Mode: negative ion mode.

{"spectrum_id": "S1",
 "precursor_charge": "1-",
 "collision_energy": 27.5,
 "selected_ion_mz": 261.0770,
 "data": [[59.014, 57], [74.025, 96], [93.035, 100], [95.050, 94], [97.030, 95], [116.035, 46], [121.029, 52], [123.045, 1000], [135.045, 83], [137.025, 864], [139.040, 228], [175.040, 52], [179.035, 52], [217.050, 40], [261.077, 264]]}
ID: Ion formula C14H13O5-; adduct and structure open. Class: Benzene and substituted derivatives. Confidence 1.00.
Annotated peaks: 59.014 = C2H3O2- | 93.035 = C6H5O- | 95.050 = C6H7O- | 97.030 = C5H5O2- | 121.029 = C7H5O2- | 123.045 = C7H7O2- | 135.045 = C8H7O2- | 137.025 = C7H5O3- | 139.040 = C7H7O3- | 175.040 = C10H7O3- (C4H6O2 lost) | 179.035 = C9H7O4- (C5H6O lost) | 217.050 = C12H9O4- (C2H4O lost) | 261.077 = C14H13O5- (precursor)

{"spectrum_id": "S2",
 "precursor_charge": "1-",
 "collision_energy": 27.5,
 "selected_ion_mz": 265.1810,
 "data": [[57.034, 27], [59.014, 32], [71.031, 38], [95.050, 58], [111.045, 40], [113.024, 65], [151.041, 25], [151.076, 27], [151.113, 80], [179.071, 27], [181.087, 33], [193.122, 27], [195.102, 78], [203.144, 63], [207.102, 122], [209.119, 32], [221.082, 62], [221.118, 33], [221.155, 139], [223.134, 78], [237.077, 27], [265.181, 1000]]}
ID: Ion formula C16H25O3-; adduct and structure open. Confidence 0.99.
Annotated peaks: 57.034 = C3H5O- | 59.014 = C2H3O2- | 95.050 = C6H7O- | 111.045 = C6H7O2- | 113.024 = C5H5O3- | 151.041 = C8H7O3- | 151.113 = C10H15O- | 179.071 = C10H11O3- (C6H14 lost) | 181.087 = C10H13O3- (C6H12 lost) | 195.102 = C11H15O3- (C5H10 lost) | 203.144 = C14H19O- (C2H6O2 lost) | 207.102 = C12H15O3- (C4H10 lost) | 209.119 = C12H17O3- (C4H8 lost) | 221.118 = C13H17O3- (C3H8 lost) | 221.155 = C14H21O2- (C2H4O lost) | 223.134 = C13H19O3- (C3H6 lost) | 265.181 = C16H25O3- (precursor)

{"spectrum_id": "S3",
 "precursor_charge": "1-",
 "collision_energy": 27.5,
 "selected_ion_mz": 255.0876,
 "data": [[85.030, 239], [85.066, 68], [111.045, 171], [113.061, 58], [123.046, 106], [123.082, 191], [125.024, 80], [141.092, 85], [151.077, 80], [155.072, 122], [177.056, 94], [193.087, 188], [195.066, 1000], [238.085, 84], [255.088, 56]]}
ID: Ion formula C12H15O6-; adduct and structure open. Confidence 1.00.
Annotated peaks: 85.030 = C4H5O2- | 85.066 = C5H9O- | 111.045 = C6H7O2- | 113.061 = C6H9O2- | 123.046 = C7H7O2- | 123.082 = C8H11O- | 125.024 = C6H5O3- | 141.092 = C8H13O2- | 151.077 = C9H11O2- | 155.072 = C8H11O3- | 177.056 = C10H9O3- (C2H6O3 lost) | 193.087 = C11H13O3- (CH2O3 lost) | 195.066 = C10H11O4- (C2H4O2 lost) | 255.088 = C12H15O6- (precursor)

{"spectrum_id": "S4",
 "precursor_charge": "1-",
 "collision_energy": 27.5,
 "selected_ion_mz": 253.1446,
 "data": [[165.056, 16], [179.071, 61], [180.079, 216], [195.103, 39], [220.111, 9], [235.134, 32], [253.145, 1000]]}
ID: Ion formula C14H21O4-; adduct and structure open. Confidence 1.00.
Annotated peaks: 165.056 = C9H9O3- (C5H12O lost) | 179.071 = C10H11O3- (C4H10O lost) | 180.079 = C10H12O3-• | 195.103 = C11H15O3- (C3H6O lost) | 235.134 = C14H19O3- (H2O lost) | 253.145 = C14H21O4- (precursor)

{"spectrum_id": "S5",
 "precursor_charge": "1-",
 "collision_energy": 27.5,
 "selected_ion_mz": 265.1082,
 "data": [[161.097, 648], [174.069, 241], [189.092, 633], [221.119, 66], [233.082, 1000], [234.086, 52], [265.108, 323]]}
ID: Likely formula C14H18O5 ([M-H]-, ion C14H17O5-). Confidence 0.99.
Annotated peaks: 161.097 = C11H13O- | 174.069 = C11H10O2-• | 189.092 = C12H13O2- (C2H4O3 lost) | 221.119 = C13H17O3- (CO2 lost) | 233.082 = C13H13O4- (CH4O lost) | 265.108 = C14H17O5- (precursor)
Candidates for C14H18O5 [M-H]-, with the chance of each: 3-methoxycarbonyl-4-(3-methoxyphenyl)pentanoic acid, COC(=O)C(CC(=O)O)C(C)c1cccc(OC)c1 (0.06) | COC(=O)C1=C(O)CCC(C)(C)C1C1=CCC(=O)O1 (0.06) | COC(=O)C(CC(=O)O)Cc1cc(C)c(O)c(C)c1 (0.05) | COC1(C)OC(=O)c2c(O)c(C)c(O)c(C)c2C1C (in silico) (0.03) | something else (0.80)

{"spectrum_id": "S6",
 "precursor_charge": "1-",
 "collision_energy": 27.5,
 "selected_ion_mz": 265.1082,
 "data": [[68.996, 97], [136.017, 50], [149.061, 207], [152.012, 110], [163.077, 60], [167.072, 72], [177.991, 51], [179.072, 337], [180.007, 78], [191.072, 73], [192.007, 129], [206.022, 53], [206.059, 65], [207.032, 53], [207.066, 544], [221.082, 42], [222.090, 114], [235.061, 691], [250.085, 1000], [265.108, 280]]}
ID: Likely formula C14H18O5 ([M-H]-, ion C14H17O5-). Confidence 0.99.
Annotated peaks: 149.061 = C9H9O2- | 152.012 = C7H4O4-• | 163.077 = C10H11O2- | 167.072 = C9H11O3- (C5H6O2 lost) | 179.072 = C10H11O3- (C4H6O2 lost) | 191.072 = C11H11O3- (C3H6O2 lost) | 207.066 = C11H11O4- (C3H6O lost) | 221.082 = C12H13O4- (C2H4O lost) | 222.090 = C12H14O4-• | 235.061 = C12H11O5- (C2H6 lost) | 250.085 = C13H14O5-• | 265.108 = C14H17O5- (precursor)

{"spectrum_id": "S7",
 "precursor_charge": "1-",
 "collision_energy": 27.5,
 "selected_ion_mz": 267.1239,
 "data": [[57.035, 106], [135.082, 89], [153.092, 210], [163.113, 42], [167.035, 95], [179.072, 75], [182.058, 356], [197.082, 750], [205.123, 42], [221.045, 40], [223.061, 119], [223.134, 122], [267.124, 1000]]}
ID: Ion formula C14H19O5-; adduct and structure open. Confidence 1.00.
Annotated peaks: 57.035 = C3H5O- | 135.082 = C9H11O- | 153.092 = C9H13O2- | 163.113 = C11H15O- | 167.035 = C8H7O4- | 179.072 = C10H11O3- (C4H8O2 lost) | 182.058 = C9H10O4-• | 197.082 = C10H13O4- (C4H6O lost) | 205.123 = C13H17O2- (CH2O3 lost) | 223.061 = C11H11O5- (C3H8 lost) | 223.134 = C13H19O3- (CO2 lost) | 267.124 = C14H19O5- (precursor)

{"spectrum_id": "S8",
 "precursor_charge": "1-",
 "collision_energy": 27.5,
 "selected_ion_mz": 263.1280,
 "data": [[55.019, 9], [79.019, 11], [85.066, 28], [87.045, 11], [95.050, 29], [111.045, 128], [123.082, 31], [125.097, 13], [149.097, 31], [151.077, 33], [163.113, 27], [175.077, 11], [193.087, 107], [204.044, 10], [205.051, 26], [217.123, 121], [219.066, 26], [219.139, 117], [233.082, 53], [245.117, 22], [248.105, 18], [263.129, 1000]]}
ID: Ion formula C15H19O4-; adduct and structure open. Confidence 1.00.
Annotated peaks: 55.019 = C3H3O- | 79.019 = C5H3O- | 85.066 = C5H9O- | 87.045 = C4H7O2- | 95.050 = C6H7O- | 111.045 = C6H7O2- | 123.082 = C8H11O- | 125.097 = C8H13O- | 149.097 = C10H13O- | 151.077 = C9H11O2- | 163.113 = C11H15O- | 175.077 = C11H11O2- (C4H8O2 lost) | 193.087 = C11H13O3- (C4H6O lost) | 205.051 = C11H9O4- (C4H10 lost) | 217.123 = C14H17O2- (CH2O2 lost) | 219.066 = C12H11O4- (C3H8 lost) | 219.139 = C14H19O2- (CO2 lost) | 233.082 = C13H13O4- (C2H6 lost) | 263.129 = C15H19O4- (precursor)

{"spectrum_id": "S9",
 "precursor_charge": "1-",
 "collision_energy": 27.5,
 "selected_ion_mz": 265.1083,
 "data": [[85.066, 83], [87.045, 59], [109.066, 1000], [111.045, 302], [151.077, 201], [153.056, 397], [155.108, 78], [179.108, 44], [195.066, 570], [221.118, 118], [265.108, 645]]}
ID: Ion formula C14H17O5-; adduct and structure open. Confidence 1.00.
Annotated peaks: 85.066 = C5H9O- | 87.045 = C4H7O2- | 109.066 = C7H9O- | 111.045 = C6H7O2- | 151.077 = C9H11O2- | 153.056 = C8H9O3- | 179.108 = C11H15O2- (C3H2O3 lost) | 195.066 = C10H11O4- (C4H6O lost) | 221.118 = C13H17O3- (CO2 lost) | 265.108 = C14H17O5- (precursor)

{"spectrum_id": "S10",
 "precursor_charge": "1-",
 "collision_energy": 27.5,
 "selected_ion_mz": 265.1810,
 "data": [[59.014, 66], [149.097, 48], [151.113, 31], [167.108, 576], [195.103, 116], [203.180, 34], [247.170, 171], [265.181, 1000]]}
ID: Ion formula C16H25O3-; adduct and structure open. Class: Fatty Acyls. Confidence 1.00.
Annotated peaks: 59.014 = C2H3O2- | 149.097 = C10H13O- | 151.113 = C10H15O- | 167.108 = C10H15O2- (C6H10O lost) | 195.103 = C11H15O3- (C5H10 lost) | 203.180 = C15H23- (CH2O3 lost) | 247.170 = C16H23O2- (H2O lost) | 265.181 = C16H25O3- (precursor)

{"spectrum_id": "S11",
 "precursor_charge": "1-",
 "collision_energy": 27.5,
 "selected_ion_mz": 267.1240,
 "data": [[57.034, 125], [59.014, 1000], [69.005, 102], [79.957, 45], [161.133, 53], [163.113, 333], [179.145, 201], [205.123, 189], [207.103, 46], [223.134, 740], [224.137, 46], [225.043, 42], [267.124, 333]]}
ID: Ion formula C14H19O5-; adduct and structure open. Confidence 1.00.
Annotated peaks: 57.034 = C3H5O- | 59.014 = C2H3O2- | 161.133 = C12H17- | 163.113 = C11H15O- | 179.145 = C12H19O- (C2O4 lost) | 205.123 = C13H17O2- (CH2O3 lost) | 207.103 = C12H15O3- (C2H4O2 lost) | 223.134 = C13H19O3- (CO2 lost) | 267.124 = C14H19O5- (precursor)

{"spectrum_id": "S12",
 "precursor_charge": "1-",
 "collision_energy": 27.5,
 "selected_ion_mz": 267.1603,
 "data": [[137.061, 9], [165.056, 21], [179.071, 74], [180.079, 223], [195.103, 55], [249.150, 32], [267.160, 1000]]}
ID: Ion formula C15H23O4-; adduct and structure open. Confidence 1.00.
Annotated peaks: 137.061 = C8H9O2- | 165.056 = C9H9O3- | 179.071 = C10H11O3- (C5H12O lost) | 180.079 = C10H12O3-• | 195.103 = C11H15O3- (C4H8O lost) | 249.150 = C15H21O3- (H2O lost) | 267.160 = C15H23O4- (precursor)

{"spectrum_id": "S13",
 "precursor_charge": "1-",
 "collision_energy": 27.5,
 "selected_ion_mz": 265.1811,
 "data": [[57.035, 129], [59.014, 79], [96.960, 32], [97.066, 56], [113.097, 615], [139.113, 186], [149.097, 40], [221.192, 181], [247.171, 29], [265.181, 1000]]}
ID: Ion formula C16H25O3-; adduct and structure open. Class: Fatty Acyls. Confidence 1.00.
Annotated peaks: 57.035 = C3H5O- | 59.014 = C2H3O2- | 97.066 = C6H9O- | 113.097 = C7H13O- | 139.113 = C9H15O- | 149.097 = C10H13O- | 221.192 = C15H25O- (CO2 lost) | 247.171 = C16H23O2- (H2O lost) | 265.181 = C16H25O3- (precursor)

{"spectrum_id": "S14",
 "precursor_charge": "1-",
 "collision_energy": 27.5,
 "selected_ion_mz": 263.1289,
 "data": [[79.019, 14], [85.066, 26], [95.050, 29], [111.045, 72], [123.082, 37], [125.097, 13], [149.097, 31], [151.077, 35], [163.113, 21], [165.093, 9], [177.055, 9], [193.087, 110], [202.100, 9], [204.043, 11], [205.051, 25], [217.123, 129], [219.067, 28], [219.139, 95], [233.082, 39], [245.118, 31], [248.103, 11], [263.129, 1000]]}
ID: Ion formula C15H19O4-; adduct and structure open. Confidence 1.00.
Annotated peaks: 79.019 = C5H3O- | 85.066 = C5H9O- | 95.050 = C6H7O- | 111.045 = C6H7O2- | 123.082 = C8H11O- | 125.097 = C8H13O- | 149.097 = C10H13O- | 151.077 = C9H11O2- | 163.113 = C11H15O- | 165.093 = C10H13O2- (C5H6O2 lost) | 177.055 = C10H9O3- (C5H10O lost) | 193.087 = C11H13O3- (C4H6O lost) | 205.051 = C11H9O4- (C4H10 lost) | 217.123 = C14H17O2- (CH2O2 lost) | 219.067 = C12H11O4- (C3H8 lost) | 219.139 = C14H19O2- (CO2 lost) | 233.082 = C13H13O4- (C2H6 lost) | 245.118 = C15H17O3- (H2O lost) | 263.129 = C15H19O4- (precursor)

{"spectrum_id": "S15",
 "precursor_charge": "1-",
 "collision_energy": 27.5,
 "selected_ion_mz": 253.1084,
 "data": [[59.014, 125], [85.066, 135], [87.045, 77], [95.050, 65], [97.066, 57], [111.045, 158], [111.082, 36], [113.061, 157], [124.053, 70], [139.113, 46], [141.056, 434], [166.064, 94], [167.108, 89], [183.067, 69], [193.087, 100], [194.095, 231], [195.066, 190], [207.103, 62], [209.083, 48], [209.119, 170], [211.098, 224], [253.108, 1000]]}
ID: Ion formula C13H17O5-; adduct and structure open. Confidence 1.00.
Annotated peaks: 59.014 = C2H3O2- | 85.066 = C5H9O- | 87.045 = C4H7O2- | 95.050 = C6H7O- | 97.066 = C6H9O- | 111.045 = C6H7O2- | 111.082 = C7H11O- | 113.061 = C6H9O2- | 124.053 = C7H8O2-• | 139.113 = C9H15O- | 141.056 = C7H9O3- | 166.064 = C9H10O3-• | 167.108 = C10H15O2- (C3H2O3 lost) | 183.067 = C9H11O4- (C4H6O lost) | 193.087 = C11H13O3- (C2H4O2 lost) | 194.095 = C11H14O3-• | 195.066 = C10H11O4- (C3H6O lost) | 207.103 = C12H15O3- (CH2O2 lost) | 209.083 = C11H13O4- (C2H4O lost) | 209.119 = C12H17O3- (CO2 lost) | 211.098 = C11H15O4- (C2H2O lost) | 253.108 = C13H17O5- (precursor)

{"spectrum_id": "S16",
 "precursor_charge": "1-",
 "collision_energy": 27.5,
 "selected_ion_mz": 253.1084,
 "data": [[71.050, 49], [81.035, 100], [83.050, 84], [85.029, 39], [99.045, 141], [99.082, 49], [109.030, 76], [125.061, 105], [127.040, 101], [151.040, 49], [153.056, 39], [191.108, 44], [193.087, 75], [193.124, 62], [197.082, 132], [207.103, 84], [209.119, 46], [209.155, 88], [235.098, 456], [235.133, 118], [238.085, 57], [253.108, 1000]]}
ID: Ion formula C13H17O5-; adduct and structure open. Confidence 1.00.
Annotated peaks: 71.050 = C4H7O- | 81.035 = C5H5O- | 83.050 = C5H7O- | 85.029 = C4H5O2- | 99.045 = C5H7O2- | 99.082 = C6H11O- | 109.030 = C6H5O2- | 125.061 = C7H9O2- | 127.040 = C6H7O3- | 151.040 = C8H7O3- | 153.056 = C8H9O3- | 191.108 = C12H15O2- (CH2O3 lost) | 193.087 = C11H13O3- (C2H4O2 lost) | 197.082 = C10H13O4- (C3H4O lost) | 207.103 = C12H15O3- (CH2O2 lost) | 209.119 = C12H17O3- (CO2 lost) | 235.098 = C13H15O4- (H2O lost) | 238.085 = C12H14O5-• | 253.108 = C13H17O5- (precursor)

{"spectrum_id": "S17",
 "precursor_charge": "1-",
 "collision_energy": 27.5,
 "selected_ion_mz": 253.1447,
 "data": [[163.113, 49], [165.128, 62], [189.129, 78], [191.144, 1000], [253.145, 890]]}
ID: Ion formula C14H21O4-; adduct and structure open. Confidence 1.00.
Annotated peaks: 163.113 = C11H15O- (C3H6O3 lost) | 165.128 = C11H17O- (C3H4O3 lost) | 189.129 = C13H17O- (CH2O2 + H2O lost) | 191.144 = C13H19O- (CH2O3 lost) | 253.145 = C14H21O4- (precursor)

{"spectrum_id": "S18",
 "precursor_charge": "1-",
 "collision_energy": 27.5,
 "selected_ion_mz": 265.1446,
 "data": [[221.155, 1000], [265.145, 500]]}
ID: Ion formula C15H21O4-; adduct and structure open. Confidence 0.99.
Annotated peaks: 221.155 = C14H21O2- (CO2 lost) | 265.145 = C15H21O4- (precursor)

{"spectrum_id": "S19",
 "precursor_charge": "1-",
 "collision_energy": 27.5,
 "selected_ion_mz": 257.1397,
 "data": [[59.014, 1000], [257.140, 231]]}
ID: Likely formula C13H22O5 ([M-H]-, ion C13H21O5-). Confidence 0.96.
Annotated peaks: 59.014 = C2H3O2- | 257.140 = C13H21O5- (precursor)

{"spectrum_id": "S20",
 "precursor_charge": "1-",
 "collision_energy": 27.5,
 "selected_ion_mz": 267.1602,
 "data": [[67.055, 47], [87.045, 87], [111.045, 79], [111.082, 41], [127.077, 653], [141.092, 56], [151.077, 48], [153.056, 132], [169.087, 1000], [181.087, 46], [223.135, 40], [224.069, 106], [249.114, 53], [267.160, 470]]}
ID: Ion formula C15H23O4-; adduct and structure open. Confidence 0.99.
Annotated peaks: 67.055 = C5H7- | 87.045 = C4H7O2- | 111.045 = C6H7O2- | 111.082 = C7H11O- | 127.077 = C7H11O2- | 141.092 = C8H13O2- | 151.077 = C9H11O2- | 153.056 = C8H9O3- | 169.087 = C9H13O3- (C6H10O lost) | 181.087 = C10H13O3- (C5H10O lost) | 223.135 = C13H19O3- (C2H4O lost) | 267.160 = C15H23O4- (precursor)

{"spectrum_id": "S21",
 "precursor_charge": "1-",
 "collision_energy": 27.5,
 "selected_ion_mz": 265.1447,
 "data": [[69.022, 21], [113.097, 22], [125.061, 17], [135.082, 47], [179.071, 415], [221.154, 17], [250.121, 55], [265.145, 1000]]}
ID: Ion formula C15H21O4-; adduct and structure open. Confidence 1.00.
Annotated peaks: 113.097 = C7H13O- | 125.061 = C7H9O2- | 135.082 = C9H11O- | 179.071 = C10H11O3- (C5H10O lost) | 221.154 = C14H21O2- (CO2 lost) | 250.121 = C14H18O4-• | 265.145 = C15H21O4- (precursor)

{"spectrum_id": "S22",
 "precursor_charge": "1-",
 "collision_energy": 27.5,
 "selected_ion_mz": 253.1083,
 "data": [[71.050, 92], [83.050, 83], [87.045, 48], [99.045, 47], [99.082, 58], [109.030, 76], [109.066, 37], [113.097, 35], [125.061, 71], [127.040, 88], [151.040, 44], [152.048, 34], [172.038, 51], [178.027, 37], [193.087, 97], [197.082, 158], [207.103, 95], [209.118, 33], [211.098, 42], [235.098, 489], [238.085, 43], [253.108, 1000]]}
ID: Ion formula C13H17O5-; adduct and structure open. Confidence 1.00.
Annotated peaks: 71.050 = C4H7O- | 83.050 = C5H7O- | 87.045 = C4H7O2- | 99.045 = C5H7O2- | 99.082 = C6H11O- | 109.030 = C6H5O2- | 109.066 = C7H9O- | 113.097 = C7H13O- | 125.061 = C7H9O2- | 127.040 = C6H7O3- | 151.040 = C8H7O3- | 172.038 = C7H8O5-• | 193.087 = C11H13O3- (C2H4O2 lost) | 197.082 = C10H13O4- (C3H4O lost) | 207.103 = C12H15O3- (CH2O2 lost) | 209.118 = C12H17O3- (CO2 lost) | 211.098 = C11H15O4- (C2H2O lost) | 235.098 = C13H15O4- (H2O lost) | 253.108 = C13H17O5- (precursor)

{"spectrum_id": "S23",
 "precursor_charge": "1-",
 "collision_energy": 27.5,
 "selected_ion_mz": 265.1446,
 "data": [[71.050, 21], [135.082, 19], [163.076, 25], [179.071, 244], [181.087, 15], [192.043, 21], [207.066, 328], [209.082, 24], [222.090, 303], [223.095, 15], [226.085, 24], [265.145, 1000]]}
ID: Ion formula C15H21O4-; adduct and structure open. Confidence 1.00.
Annotated peaks: 71.050 = C4H7O- | 135.082 = C9H11O- | 163.076 = C10H11O2- | 179.071 = C10H11O3- (C5H10O lost) | 181.087 = C10H13O3- (C5H8O lost) | 207.066 = C11H11O4- (C4H10 lost) | 209.082 = C11H13O4- (C4H8 lost) | 222.090 = C12H14O4-• | 265.145 = C15H21O4- (precursor)

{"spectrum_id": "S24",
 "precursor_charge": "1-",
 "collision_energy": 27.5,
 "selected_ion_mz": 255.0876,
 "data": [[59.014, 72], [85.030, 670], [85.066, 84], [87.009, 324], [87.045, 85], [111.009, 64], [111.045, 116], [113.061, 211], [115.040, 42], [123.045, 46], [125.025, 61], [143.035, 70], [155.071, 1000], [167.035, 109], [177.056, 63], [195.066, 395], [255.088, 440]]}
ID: Ion formula C12H15O6-; adduct and structure open. Confidence 1.00.
Annotated peaks: 59.014 = C2H3O2- | 85.030 = C4H5O2- | 85.066 = C5H9O- | 87.009 = C3H3O3- | 87.045 = C4H7O2- | 111.009 = C5H3O3- | 111.045 = C6H7O2- | 113.061 = C6H9O2- | 115.040 = C5H7O3- | 123.045 = C7H7O2- | 125.025 = C6H5O3- | 143.035 = C6H7O4- | 155.071 = C8H11O3- | 167.035 = C8H7O4- (C4H8O2 lost) | 177.056 = C10H9O3- (C2H6O3 lost) | 195.066 = C10H11O4- (C2H4O2 lost) | 255.088 = C12H15O6- (precursor)

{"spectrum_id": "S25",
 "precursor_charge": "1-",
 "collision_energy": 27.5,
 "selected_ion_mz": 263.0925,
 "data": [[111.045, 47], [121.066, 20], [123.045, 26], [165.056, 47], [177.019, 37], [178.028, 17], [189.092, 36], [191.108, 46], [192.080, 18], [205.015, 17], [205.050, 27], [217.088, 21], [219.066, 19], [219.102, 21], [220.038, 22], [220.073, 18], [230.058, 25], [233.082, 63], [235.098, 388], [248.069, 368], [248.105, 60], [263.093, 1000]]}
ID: Ion formula C14H15O5-; adduct and structure open. Confidence 1.00.
Annotated peaks: 111.045 = C6H7O2- | 121.066 = C8H9O- | 123.045 = C7H7O2- | 165.056 = C9H9O3- (C5H6O2 lost) | 177.019 = C9H5O4- (C5H10O lost) | 189.092 = C12H13O2- (C2H2O3 lost) | 191.108 = C12H15O2- (C2O3 lost) | 205.050 = C11H9O4- (C3H6O lost) | 217.088 = C13H13O3- (CH2O2 lost) | 219.066 = C12H11O4- (C2H4O lost) | 219.102 = C13H15O3- (CO2 lost) | 233.082 = C13H13O4- (CH2O lost) | 235.098 = C13H15O4- (CO lost) | 248.069 = C13H12O5-• | 263.093 = C14H15O5- (precursor)

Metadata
Organism listed for the study: Callistemon rigidus
Acquired on: Q Exactive
Project: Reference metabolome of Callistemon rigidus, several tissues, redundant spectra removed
